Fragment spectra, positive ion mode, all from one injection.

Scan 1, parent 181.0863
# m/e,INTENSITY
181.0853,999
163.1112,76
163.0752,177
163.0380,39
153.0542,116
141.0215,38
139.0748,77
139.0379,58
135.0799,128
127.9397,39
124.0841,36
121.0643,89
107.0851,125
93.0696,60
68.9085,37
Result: Likely formula C10H12O3 ([M+H]+, ion C10H13O3+). RT = 0.4 min.
Candidates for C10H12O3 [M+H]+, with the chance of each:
  COc1ccc(CCC(=O)O)cc1 0.11
  none of these 0.89
Peak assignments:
  93.0696 C7H9+
  107.0851 C8H11+
  121.0643 C8H9O+
  135.0799 C9H11O+
  139.0379 C7H7O3+
  139.0748 C8H11O2+
  153.0542 C8H9O3+
  163.0752 C10H11O2+
  181.0853 C10H13O3+ precursor

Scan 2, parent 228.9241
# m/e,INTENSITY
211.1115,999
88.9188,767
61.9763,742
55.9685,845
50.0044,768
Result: Unknown. RT = 0.6 min

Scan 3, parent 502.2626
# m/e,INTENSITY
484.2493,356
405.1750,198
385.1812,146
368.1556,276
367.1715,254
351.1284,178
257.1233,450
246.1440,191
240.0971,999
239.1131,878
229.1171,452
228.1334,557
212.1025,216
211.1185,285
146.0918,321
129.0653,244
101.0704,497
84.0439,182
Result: Likely formula C20H35N7O8 ([M+H]+, ion C20H36N7O8+). Class: Polypeptides. RT = 1.1 min.
Candidates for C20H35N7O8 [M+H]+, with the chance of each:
  CC(C)C(NC(=O)C(CCC(N)=O)NC(=O)C(CCC(N)=O)NC(=O)C(N)CCC(N)=O)C(=O)O (in silico) 0.17
  none of these 0.83
Peak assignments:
  84.0439 C4H6NO+
  101.0704 C4H9N2O+
  129.0653 C5H9N2O2+
  146.0918 C5H12N3O2+
  211.1185 C9H15N4O2+
  212.1025 C9H14N3O3+
  228.1334 C10H18N3O3+
  229.1171 C10H17N2O4+
  239.1131 C10H15N4O3+
  367.1715 C15H23N6O5+
  368.1556 C15H22N5O6+
  385.1812 C15H25N6O6+
  405.1750 C19H25N4O6+
  484.2493 C20H34N7O7+

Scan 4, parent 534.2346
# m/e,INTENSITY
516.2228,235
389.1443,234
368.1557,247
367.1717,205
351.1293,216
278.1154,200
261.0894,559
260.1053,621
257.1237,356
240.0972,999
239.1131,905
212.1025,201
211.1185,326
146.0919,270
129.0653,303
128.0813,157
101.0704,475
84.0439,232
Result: Likely formula C20H35N7O8S ([M+H]+, ion C20H36N7O8S+). Class: Polypeptides. RT = 1.1 min.
Candidates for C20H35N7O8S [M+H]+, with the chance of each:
  CSCCC(NC(=O)C(CCC(N)=O)NC(=O)C(CCC(N)=O)NC(=O)C(N)CCC(N)=O)C(=O)O (in silico) 0.19
  none of these 0.81
Peak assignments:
  84.0439 C4H6NO+
  101.0704 C4H9N2O+
  128.0813 C5H10N3O+
  129.0653 C5H9N2O2+
  146.0919 C5H12N3O2+
  211.1185 C9H15N4O2+
  212.1025 C9H14N3O3+
  239.1131 C10H15N4O3+
  257.1237 C10H17N4O4+
  368.1557 C15H22N5O6+
  516.2228 C20H34N7O7S+

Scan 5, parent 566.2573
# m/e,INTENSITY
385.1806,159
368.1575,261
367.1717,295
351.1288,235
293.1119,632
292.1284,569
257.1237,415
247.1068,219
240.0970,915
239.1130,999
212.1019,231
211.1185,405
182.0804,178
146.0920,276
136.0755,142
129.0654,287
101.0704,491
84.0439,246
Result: Likely formula C24H35N7O9 ([M+H]+, ion C24H36N7O9+). Class: Polypeptides. RT = 1.4 min.
Candidates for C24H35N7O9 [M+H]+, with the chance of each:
  NC(=O)CCC(N)C(=O)NC(CCC(N)=O)C(=O)NC(CCC(N)=O)C(=O)NC(Cc1ccc(O)cc1)C(=O)O (in silico) 0.21
  none of these 0.79
Peak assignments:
  84.0439 C4H6NO+
  101.0704 C4H9N2O+
  129.0654 C5H9N2O2+
  136.0755 C8H10NO+
  146.0920 C5H12N3O2+
  182.0804 C9H12NO3+
  211.1185 C9H15N4O2+
  212.1019 C9H14N3O3+
  239.1130 C10H15N4O3+
  247.1068 C13H15N2O3+
  257.1237 C10H17N4O4+
  351.1288 C15H19N4O6+
  385.1806 C15H25N6O6+

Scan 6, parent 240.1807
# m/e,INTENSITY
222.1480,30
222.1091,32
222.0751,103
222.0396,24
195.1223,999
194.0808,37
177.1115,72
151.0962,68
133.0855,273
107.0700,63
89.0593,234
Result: Likely formula C10H22O5 ([M+NH4]+, ion C10H26NO5+). Class: Organooxygen compounds. RT = 1.4 min.
Candidates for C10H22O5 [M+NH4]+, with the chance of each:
  3,6,9,12-Tetraoxatetradecan-1-ol, CCOCCOCCOCCOCCO 0.43
  none of these 0.57
Peak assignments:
  89.0593 C4H9O2+
  107.0700 C4H11O3+
  151.0962 C6H15O4+
  177.1115 C8H17O4+
  195.1223 C8H19O5+

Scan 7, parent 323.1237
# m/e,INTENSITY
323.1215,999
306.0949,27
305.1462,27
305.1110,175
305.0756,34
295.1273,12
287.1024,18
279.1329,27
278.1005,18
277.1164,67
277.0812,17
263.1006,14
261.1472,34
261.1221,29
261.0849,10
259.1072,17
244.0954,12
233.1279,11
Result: Composition C15H19N2O6+; not identified further. RT = 1.5 min.
Peak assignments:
  233.1279 C13H17N2O2+
  244.0954 C14H14NO3+
  259.1072 C14H15N2O3+
  261.0849 C13H13N2O4+
  261.1221 C14H17N2O3+
  263.1006 C13H15N2O4+
  277.0812 C13H13N2O5+
  277.1164 C14H17N2O4+
  278.1005 C14H16NO5+
  279.1329 C14H19N2O4+
  287.1024 C15H15N2O4+
  295.1273 C14H19N2O5+
  305.1110 C15H17N2O5+
  306.0949 C15H16NO6+
  323.1215 C15H19N2O6+ precursor

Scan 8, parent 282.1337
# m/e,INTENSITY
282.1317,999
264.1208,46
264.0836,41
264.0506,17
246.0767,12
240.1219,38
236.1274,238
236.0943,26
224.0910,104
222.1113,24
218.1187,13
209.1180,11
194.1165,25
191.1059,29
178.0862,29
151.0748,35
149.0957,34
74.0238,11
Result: Likely formula C14H19NO5 ([M+H]+, ion C14H20NO5+). RT = 1.5 min.
Candidates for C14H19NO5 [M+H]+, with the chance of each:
  CC(=O)C=CC=C(C)C1CNC(C(=O)O)C1CC(=O)O (in silico) 0.22
  none of these 0.78
Peak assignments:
  74.0238 C2H4NO2+
  149.0957 C10H13O+
  151.0748 C9H11O2+
  178.0862 C10H12NO2+
  191.1059 C12H15O2+
  194.1165 C11H16NO2+
  222.1113 C12H16NO3+
  224.0910 C11H14NO4+
  236.1274 C13H18NO3+
  240.1219 C12H18NO4+
  264.1208 C14H18NO4+
  282.1317 C14H20NO5+ precursor

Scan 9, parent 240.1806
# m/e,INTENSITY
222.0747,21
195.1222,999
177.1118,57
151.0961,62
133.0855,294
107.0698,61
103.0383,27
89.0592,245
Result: Likely formula C10H22O5 ([M+NH4]+, ion C10H26NO5+). Class: Organooxygen compounds. RT = 1.6 min.
Candidates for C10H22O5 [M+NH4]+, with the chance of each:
  3,6,9,12-Tetraoxatetradecan-1-ol, CCOCCOCCOCCOCCO 0.43
  none of these 0.57
Peak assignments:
  89.0592 C4H9O2+
  107.0698 C4H11O3+
  151.0961 C6H15O4+
  177.1118 C8H17O4+
  195.1222 C8H19O5+

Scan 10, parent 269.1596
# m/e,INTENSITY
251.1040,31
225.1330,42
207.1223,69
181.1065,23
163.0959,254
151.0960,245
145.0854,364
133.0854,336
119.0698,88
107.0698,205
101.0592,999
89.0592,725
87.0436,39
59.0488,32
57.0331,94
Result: Likely formula C11H24O7 ([M+H]+, ion C11H25O7+). Class: Glycerolipids. RT = 1.8 min.
Candidates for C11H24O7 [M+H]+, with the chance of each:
  1,3-bis[2-(2-hydroxyethoxy)ethoxy]propan-2-ol, OCCOCCOCC(O)COCCOCCO 0.15
  OCCOCCOCCOCC(O)COCCO (in silico) 0.08
  OCCOCCOCCOCCOCC(O)CO 0.08
  2-[2-[1,3-bis(2-hydroxyethoxy)propan-2-yloxy]ethoxy]ethanol, OCCOCCOC(COCCO)COCCO 0.04
  none of these 0.65
Peak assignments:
  57.0331 C3H5O+
  89.0592 C4H9O2+
  101.0592 C5H9O2+
  107.0698 C4H11O3+
  119.0698 C5H11O3+
  145.0854 C7H13O3+
  151.0960 C6H15O4+
  163.0959 C7H15O4+
  207.1223 C9H19O5+
  225.1330 C9H21O6+

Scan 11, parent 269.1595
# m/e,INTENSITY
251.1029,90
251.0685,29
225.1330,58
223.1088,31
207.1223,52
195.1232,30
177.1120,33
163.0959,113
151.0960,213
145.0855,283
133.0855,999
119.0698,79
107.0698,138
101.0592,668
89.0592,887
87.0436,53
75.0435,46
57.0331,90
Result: Likely formula C11H24O7 ([M+H]+, ion C11H25O7+). Class: Glycerolipids. RT = 2.0 min.
Candidates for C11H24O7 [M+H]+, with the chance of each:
  1,3-bis[2-(2-hydroxyethoxy)ethoxy]propan-2-ol, OCCOCCOCC(O)COCCOCCO 0.15
  OCCOCCOCCOCC(O)COCCO (in silico) 0.08
  OCCOCCOCCOCCOCC(O)CO 0.08
  2-[2-[1,3-bis(2-hydroxyethoxy)propan-2-yloxy]ethoxy]ethanol, OCCOCCOC(COCCO)COCCO 0.04
  none of these 0.65
Peak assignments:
  57.0331 C3H5O+
  75.0435 C3H7O2+
  87.0436 C4H7O2+
  89.0592 C4H9O2+
  101.0592 C5H9O2+
  107.0698 C4H11O3+
  119.0698 C5H11O3+
  145.0855 C7H13O3+
  151.0960 C6H15O4+
  163.0959 C7H15O4+
  207.1223 C9H19O5+
  225.1330 C9H21O6+

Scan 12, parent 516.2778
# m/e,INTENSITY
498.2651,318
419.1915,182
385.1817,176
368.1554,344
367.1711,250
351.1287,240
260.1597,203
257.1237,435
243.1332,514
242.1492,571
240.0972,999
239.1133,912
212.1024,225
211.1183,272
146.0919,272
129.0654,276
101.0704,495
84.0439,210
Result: Likely formula C21H37N7O8 ([M+H]+, ion C21H38N7O8+). Class: Polypeptides. RT = 2.0 min.
Candidates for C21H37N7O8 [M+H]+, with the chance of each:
  CC(C)CC(NC(=O)C(CCC(N)=O)NC(=O)C(CCC(N)=O)NC(=O)C(N)CCC(N)=O)C(=O)O (in silico) 0.07
  CCC(C)C(NC(=O)C(CCC(N)=O)NC(=O)C(CCC(N)=O)NC(=O)C(N)CCC(N)=O)C(=O)O (in silico) 0.05
  none of these 0.88
Peak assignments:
  84.0439 C4H6NO+
  101.0704 C4H9N2O+
  129.0654 C5H9N2O2+
  146.0919 C5H12N3O2+
  211.1183 C9H15N4O2+
  212.1024 C9H14N3O3+
  239.1133 C10H15N4O3+
  242.1492 C11H20N3O3+
  257.1237 C10H17N4O4+
  351.1287 C17H21NO7+•
  367.1711 C15H23N6O5+
  368.1554 C15H22N5O6+
  385.1817 C15H25N6O6+
  419.1915 C20H27N4O6+
  498.2651 C21H36N7O7+

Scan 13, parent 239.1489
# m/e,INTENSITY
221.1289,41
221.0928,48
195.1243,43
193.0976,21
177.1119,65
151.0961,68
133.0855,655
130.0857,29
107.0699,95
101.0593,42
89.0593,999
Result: Composition C10H23O6+; not identified further. Class: Organooxygen compounds. May be an in-source fragment. RT = 2.0 min.
Peak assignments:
  89.0593 C4H9O2+
  101.0593 C5H9O2+
  107.0699 C4H11O3+
  151.0961 C6H15O4+
  177.1119 C8H17O4+

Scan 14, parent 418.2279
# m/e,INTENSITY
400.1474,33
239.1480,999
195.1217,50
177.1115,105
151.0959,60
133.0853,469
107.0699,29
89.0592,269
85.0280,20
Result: Likely formula C16H32O11 ([M+NH4]+, ion C16H36NO11+). Class: Organooxygen compounds. RT = 2.1 min.
Candidates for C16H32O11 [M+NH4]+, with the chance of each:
  OCCOCCOCCOCCOCCOC1OC(CO)C(O)C(O)C1O (in silico) 0.20
  none of these 0.80
Peak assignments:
  89.0592 C4H9O2+
  151.0959 C6H15O4+
  177.1115 C8H17O4+
  195.1217 C8H19O5+
  239.1480 C10H23O6+

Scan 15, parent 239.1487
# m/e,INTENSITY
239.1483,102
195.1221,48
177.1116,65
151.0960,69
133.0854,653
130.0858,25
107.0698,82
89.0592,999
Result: Composition C10H23O6+; not identified further. Class: Organooxygen compounds. May be an in-source fragment. RT = 2.2 min.
Peak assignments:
  89.0592 C4H9O2+
  107.0698 C4H11O3+
  151.0960 C6H15O4+
  177.1116 C8H17O4+
  195.1221 C8H19O5+
  239.1483 C10H23O6+ precursor

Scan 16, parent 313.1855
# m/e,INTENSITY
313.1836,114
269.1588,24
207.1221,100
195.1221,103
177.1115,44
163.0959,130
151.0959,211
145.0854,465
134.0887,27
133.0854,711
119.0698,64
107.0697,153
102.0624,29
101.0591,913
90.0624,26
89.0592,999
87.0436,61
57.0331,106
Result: Likely formula C13H28O8 ([M+H]+, ion C13H29O8+). Class: Glycerolipids. RT = 2.3 min.
Candidates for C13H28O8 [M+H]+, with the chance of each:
  OCCOCCOCCOCC(O)COCCOCCO (in silico) 0.13
  OCCOCCOCCOCC(CO)OCCOCCO 0.08
  OCCOCCOCC(COCCO)OCCOCCO 0.04
  pentaerythritol ethoxylate (3/4 EO/OH), OCCOCC(COCCO)(COCCO)COCCO 0.03
  none of these 0.72
Peak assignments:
  57.0331 C3H5O+
  87.0436 C4H7O2+
  89.0592 C4H9O2+
  101.0591 C5H9O2+
  107.0697 C4H11O3+
  119.0698 C5H11O3+
  145.0854 C7H13O3+
  151.0959 C6H15O4+
  163.0959 C7H15O4+
  177.1115 C8H17O4+
  195.1221 C8H19O5+
  207.1221 C9H19O5+
  313.1836 C13H29O8+ precursor

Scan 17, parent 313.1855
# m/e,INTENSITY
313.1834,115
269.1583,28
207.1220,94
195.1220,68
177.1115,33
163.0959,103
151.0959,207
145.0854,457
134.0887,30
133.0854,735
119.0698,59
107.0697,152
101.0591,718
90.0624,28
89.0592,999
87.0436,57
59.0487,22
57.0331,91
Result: Likely formula C13H28O8 ([M+H]+, ion C13H29O8+). Class: Glycerolipids. RT = 2.4 min.
Candidates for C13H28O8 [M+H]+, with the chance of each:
  OCCOCCOCCOCC(O)COCCOCCO (in silico) 0.13
  OCCOCCOCCOCC(CO)OCCOCCO 0.08
  OCCOCCOCC(COCCO)OCCOCCO 0.04
  pentaerythritol ethoxylate (3/4 EO/OH), OCCOCC(COCCO)(COCCO)COCCO 0.03
  none of these 0.72
Peak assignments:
  57.0331 C3H5O+
  87.0436 C4H7O2+
  89.0592 C4H9O2+
  101.0591 C5H9O2+
  107.0697 C4H11O3+
  119.0698 C5H11O3+
  145.0854 C7H13O3+
  151.0959 C6H15O4+
  163.0959 C7H15O4+
  195.1220 C8H19O5+
  207.1220 C9H19O5+
  313.1834 C13H29O8+ precursor

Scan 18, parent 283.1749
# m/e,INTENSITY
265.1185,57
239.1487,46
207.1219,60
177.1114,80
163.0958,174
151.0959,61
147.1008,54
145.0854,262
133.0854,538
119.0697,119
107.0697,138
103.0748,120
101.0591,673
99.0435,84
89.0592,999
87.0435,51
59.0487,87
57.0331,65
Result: Composition C12H27O7+; not identified further. RT = 2.5 min.
Peak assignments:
  57.0331 C3H5O+
  59.0487 C3H7O+
  87.0435 C4H7O2+
  89.0592 C4H9O2+
  99.0435 C5H7O2+
  101.0591 C5H9O2+
  103.0748 C5H11O2+
  107.0697 C4H11O3+
  119.0697 C5H11O3+
  145.0854 C7H13O3+
  147.1008 C7H15O3+
  151.0959 C6H15O4+
  163.0958 C7H15O4+
  177.1114 C8H17O4+
  207.1219 C9H19O5+
  239.1487 C10H23O6+

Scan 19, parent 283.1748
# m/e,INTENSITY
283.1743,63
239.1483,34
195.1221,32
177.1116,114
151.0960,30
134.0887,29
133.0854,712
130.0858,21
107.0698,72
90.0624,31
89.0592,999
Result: [M+H]+ of Hexaethylene glycol (C12H26O7); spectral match. O(CCOCCO)CCOCCOCCOCCO. Class: Organic oxygen compounds > Organooxygen compounds. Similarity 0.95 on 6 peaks. RT = 2.6 min.
Peak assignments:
  89.0592 C4H9O2+
  151.0960 C6H15O4+
  177.1116 C8H17O4+
  195.1221 C8H19O5+
  239.1483 C10H23O6+
  283.1743 C12H27O7+ precursor

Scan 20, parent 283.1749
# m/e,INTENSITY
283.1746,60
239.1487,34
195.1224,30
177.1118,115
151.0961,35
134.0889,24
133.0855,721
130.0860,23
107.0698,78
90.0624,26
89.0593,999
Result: C12H26O7, seen as [M+H]+. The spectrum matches Hexaethylene glycol, OCCOCCOCCOCCOCCOCCO (MSI level 2). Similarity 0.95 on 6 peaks. RT = 2.6 min.
Peak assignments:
  89.0593 C4H9O2+
  151.0961 C6H15O4+
  177.1118 C8H17O4+
  195.1224 C8H19O5+
  239.1487 C10H23O6+
  283.1746 C12H27O7+ precursor

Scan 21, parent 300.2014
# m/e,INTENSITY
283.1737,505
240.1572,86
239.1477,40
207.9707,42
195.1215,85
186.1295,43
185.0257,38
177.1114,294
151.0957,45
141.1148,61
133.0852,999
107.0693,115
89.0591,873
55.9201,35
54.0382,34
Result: Best structure, with high confidence: Hexaethylene glycol, OCCOCCOCCOCCOCCOCCO (C12H26O7, [M+NH4]+). RT = 2.6 min.
Candidates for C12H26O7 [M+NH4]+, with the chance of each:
  Hexaethylene glycol, OCCOCCOCCOCCOCCOCCO 0.93
  none of these 0.07
Peak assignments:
  89.0591 C4H9O2+
  107.0693 C4H11O3+
  151.0957 C6H15O4+
  195.1215 C8H19O5+
  283.1737 C12H27O7+

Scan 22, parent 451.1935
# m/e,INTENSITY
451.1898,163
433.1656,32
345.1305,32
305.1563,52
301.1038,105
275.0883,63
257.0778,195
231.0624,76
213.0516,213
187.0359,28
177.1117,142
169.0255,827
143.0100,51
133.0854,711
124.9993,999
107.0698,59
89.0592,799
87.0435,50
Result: Likely formula C16H35O12P ([M+H]+, ion C16H36O12P+). RT = 2.6 min.
Candidates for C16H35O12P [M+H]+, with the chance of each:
  O=P(O)(O)OCCOCCOCCOCCOCCOCCOCCOCCO (in silico) 0.10
  O=P(O)(OCCOCCOCCOCCO)OCCOCCOCCOCCO (in silico) 0.06
  none of these 0.84
Peak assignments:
  87.0435 C4H7O2+
  89.0592 C4H9O2+
  107.0698 C4H11O3+
  124.9993 C2H6O4P+
  143.0100 C2H8O5P+
  169.0255 C4H10O5P+
  177.1117 C8H17O4+
  213.0516 C6H14O6P+
  231.0624 C6H16O7P+
  257.0778 C8H18O7P+
  275.0883 C8H20O8P+
  301.1038 C10H22O8P+
  451.1898 C16H36O12P+ precursor

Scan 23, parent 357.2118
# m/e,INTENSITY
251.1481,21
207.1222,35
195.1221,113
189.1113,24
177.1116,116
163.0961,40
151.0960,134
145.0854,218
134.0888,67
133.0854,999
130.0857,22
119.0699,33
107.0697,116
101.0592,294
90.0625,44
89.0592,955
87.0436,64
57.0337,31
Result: Likely formula C15H32O9 ([M+H]+, ion C15H33O9+). Class: Glycerolipids. RT = 2.7 min.
Candidates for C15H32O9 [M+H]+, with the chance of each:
  1,3-bis[2-[2-(2-hydroxyethoxy)ethoxy]ethoxy]propan-2-ol, OCCOCCOCCOCC(O)COCCOCCOCCO 0.10
  OCCOCCOCCOCCOCC(O)COCCOCCO (in silico) 0.07
  none of these 0.83
Peak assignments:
  87.0436 C4H7O2+
  89.0592 C4H9O2+
  101.0592 C5H9O2+
  107.0697 C4H11O3+
  145.0854 C7H13O3+
  151.0960 C6H15O4+
  177.1116 C8H17O4+
  195.1221 C8H19O5+

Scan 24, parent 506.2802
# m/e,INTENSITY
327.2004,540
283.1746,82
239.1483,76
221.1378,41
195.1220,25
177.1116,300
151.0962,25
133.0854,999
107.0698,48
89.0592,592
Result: Likely formula C20H40O13 ([M+NH4]+, ion C20H44NO13+). Class: Organooxygen compounds. RT = 2.7 min.
Candidates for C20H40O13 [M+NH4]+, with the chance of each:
  OCCOCCOCCOCCOCCOCCOCCOC1OC(CO)C(O)C(O)C1O (in silico) 0.20
  none of these 0.80
Peak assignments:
  89.0592 C4H9O2+
  107.0698 C4H11O3+
  177.1116 C8H17O4+
  221.1378 C10H21O5+
  239.1483 C10H23O6+
  283.1746 C12H27O7+
  327.2004 C14H31O8+

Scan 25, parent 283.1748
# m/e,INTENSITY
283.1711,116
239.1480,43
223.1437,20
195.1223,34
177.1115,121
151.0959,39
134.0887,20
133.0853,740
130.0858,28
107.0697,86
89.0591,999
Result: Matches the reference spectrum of Hexaethylene glycol. Formula C12H26O7, ion [M+H]+, structure OCCOCCOCCOCCOCCOCCO. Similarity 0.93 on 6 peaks. RT = 2.8 min.
Peak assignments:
  89.0591 C4H9O2+
  151.0959 C6H15O4+
  177.1115 C8H17O4+
  195.1223 C8H19O5+
  239.1480 C10H23O6+
  283.1711 C12H27O7+ precursor

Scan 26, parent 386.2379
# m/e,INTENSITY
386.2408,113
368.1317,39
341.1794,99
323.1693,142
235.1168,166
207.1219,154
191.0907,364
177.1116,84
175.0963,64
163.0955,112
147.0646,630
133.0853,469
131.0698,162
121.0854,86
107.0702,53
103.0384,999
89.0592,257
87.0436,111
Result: Likely formula C16H32O9 ([M+NH4]+, ion C16H36NO9+). RT = 2.9 min.
Candidates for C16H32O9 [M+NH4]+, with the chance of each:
  CCOC(=O)COCCOCCOCCOCCOCCOCCO 0.14
  none of these 0.86
Peak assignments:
  87.0436 C4H7O2+
  89.0592 C4H9O2+
  103.0384 C4H7O3+
  107.0702 C4H11O3+
  121.0854 C5H13O3+
  131.0698 C6H11O3+
  147.0646 C6H11O4+
  163.0955 C7H15O4+
  175.0963 C8H15O4+
  177.1116 C8H17O4+
  191.0907 C8H15O5+
  207.1219 C9H19O5+
  323.1693 C14H27O8+
  341.1794 C14H29O9+
  386.2408 C16H36NO9+ precursor

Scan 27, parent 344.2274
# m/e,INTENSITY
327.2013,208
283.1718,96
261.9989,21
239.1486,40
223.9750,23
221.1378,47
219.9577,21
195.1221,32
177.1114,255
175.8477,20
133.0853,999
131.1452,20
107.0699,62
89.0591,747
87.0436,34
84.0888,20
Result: Best structure, with high confidence: heptaethylene glycol, OCCOCCOCCOCCOCCOCCOCCO (C14H30O8, [M+NH4]+). Class: Organooxygen compounds. RT = 2.9 min.
Candidates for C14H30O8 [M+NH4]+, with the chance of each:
  heptaethylene glycol, OCCOCCOCCOCCOCCOCCOCCO 0.95
  none of these 0.05
Peak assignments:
  89.0591 C4H9O2+
  107.0699 C4H11O3+
  177.1114 C8H17O4+
  327.2013 C14H31O8+

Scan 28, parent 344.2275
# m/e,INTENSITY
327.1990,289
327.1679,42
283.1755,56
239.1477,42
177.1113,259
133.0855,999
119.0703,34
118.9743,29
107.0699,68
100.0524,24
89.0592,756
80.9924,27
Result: Best structure, with high confidence: heptaethylene glycol, OCCOCCOCCOCCOCCOCCOCCO (C14H30O8, [M+NH4]+). Class: Organooxygen compounds. RT = 2.9 min.
Candidates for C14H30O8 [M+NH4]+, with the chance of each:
  heptaethylene glycol, OCCOCCOCCOCCOCCOCCOCCO 0.95
  none of these 0.05
Peak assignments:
  89.0592 C4H9O2+
  107.0699 C4H11O3+
  177.1113 C8H17O4+
  239.1477 C10H23O6+
  327.1990 C14H31O8+

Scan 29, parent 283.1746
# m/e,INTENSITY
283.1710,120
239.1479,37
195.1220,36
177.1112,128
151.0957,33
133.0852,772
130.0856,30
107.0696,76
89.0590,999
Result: Putatively Hexaethylene glycol (C12H26O7, [M+H]+): OCCOCCOCCOCCOCCOCCO. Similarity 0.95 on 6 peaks. RT = 3.0 min.
Peak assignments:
  89.0590 C4H9O2+
  151.0957 C6H15O4+
  177.1112 C8H17O4+
  195.1220 C8H19O5+
  239.1479 C10H23O6+
  283.1710 C12H27O7+ precursor

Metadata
Source given for the study: environmental samples
MS platform: LTQ Orbitrap Elite
Setting: surf zone
Method: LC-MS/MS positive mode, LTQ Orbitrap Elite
Latitude and longitude as deposited: 32.63 N, 117.14 W
Material: seawater or river water
Extract: PPL solid-phase extraction
Study: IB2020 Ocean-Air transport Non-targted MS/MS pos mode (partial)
